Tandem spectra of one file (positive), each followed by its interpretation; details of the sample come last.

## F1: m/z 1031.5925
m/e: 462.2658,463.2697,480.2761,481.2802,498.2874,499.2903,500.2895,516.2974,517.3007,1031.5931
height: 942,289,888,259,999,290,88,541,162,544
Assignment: Composition C52H91N2O14S2+; not identified further. Likely class: Steroids and steroid derivatives. Estimated probability 0.94. RT = 255 s

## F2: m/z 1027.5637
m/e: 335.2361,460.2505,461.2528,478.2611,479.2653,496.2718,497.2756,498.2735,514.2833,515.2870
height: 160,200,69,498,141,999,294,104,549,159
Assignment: Composition C52H87N2O14S2+; not identified further. Estimated probability 0.99. RT = 241 s

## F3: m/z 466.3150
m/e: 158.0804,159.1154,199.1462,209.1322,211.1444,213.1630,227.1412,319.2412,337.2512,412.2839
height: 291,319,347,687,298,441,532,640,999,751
label: C7H12NO3+,C12H15+,C15H19+,C16H17+,-,C16H21+,C16H19O+,C24H31+,C24H33O+,C26H38NO3+
Assignment: C26H43NO6, [M+H]+: glycocholic acid or an isomer (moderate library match). CC(CCC(=O)NCC(=O)O)C1CCC2C3C(O)CC4CC(O)CCC4(C)C3CC(O)C12C Could also be glycohyocholic acid (CC(CCC(=O)NCC(=O)O)C1CCC2C3C(O)C(O)C4CC(O)CCC4(C)C3CCC12C). RT = 245 s

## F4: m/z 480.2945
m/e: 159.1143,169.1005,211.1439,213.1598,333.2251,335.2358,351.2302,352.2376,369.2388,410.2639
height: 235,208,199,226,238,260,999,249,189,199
label: C12H15+,C13H13+,-,-,C17H33O6+,C24H31O+,C24H31O2+,-,C24H33O3+,-
Assignment: Ion C26H42NO7+, likely [M+H]+ of C26H41NO7; structure open. Estimated probability 0.91. RT = 247 s.
Ranked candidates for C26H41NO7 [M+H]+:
  0.07 CC(CCC(=O)NCC(=O)O)C1CCC2C3C(O)CC4CC(O)CCC4(C)C3C(=O)C(O)C12C (in silico)
  0.05 CC(CCC(=O)NCC(=O)O)C1CCC2C3C(O)C(=O)C4CC(O)CCC4(C)C3CC(O)C12C (in silico)
  0.88 not listed

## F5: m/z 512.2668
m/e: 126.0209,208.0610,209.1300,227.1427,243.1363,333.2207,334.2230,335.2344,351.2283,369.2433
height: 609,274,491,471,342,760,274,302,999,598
label: C2H8NO3S+,-,C16H17+,-,C16H19O2+,-,-,C24H31O+,C24H31O2+,-
Assignment: Composition C26H42NO7S+; not identified further. Likely class: Steroids and steroid derivatives. Estimated probability 0.99. RT = 238 s.
Ranked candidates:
  0.06 CC(CCC(=O)NCCS(=O)(=O)O)C1CCC2C3C(O)C(O)C4CC(=O)CCC4(C)C3CC(O)C12C as [M+H-H2O]+
  0.05 CC(CCC(=O)NCCS(=O)(=O)O)C1CCC2C3C(=O)CC4CC(=O)CCC4(C)C3CC(O)C12C as [M+H]+ (in silico)
  0.89 not listed

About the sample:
Source given for the study: animalia
Mass spectrometer: maXis
Preparation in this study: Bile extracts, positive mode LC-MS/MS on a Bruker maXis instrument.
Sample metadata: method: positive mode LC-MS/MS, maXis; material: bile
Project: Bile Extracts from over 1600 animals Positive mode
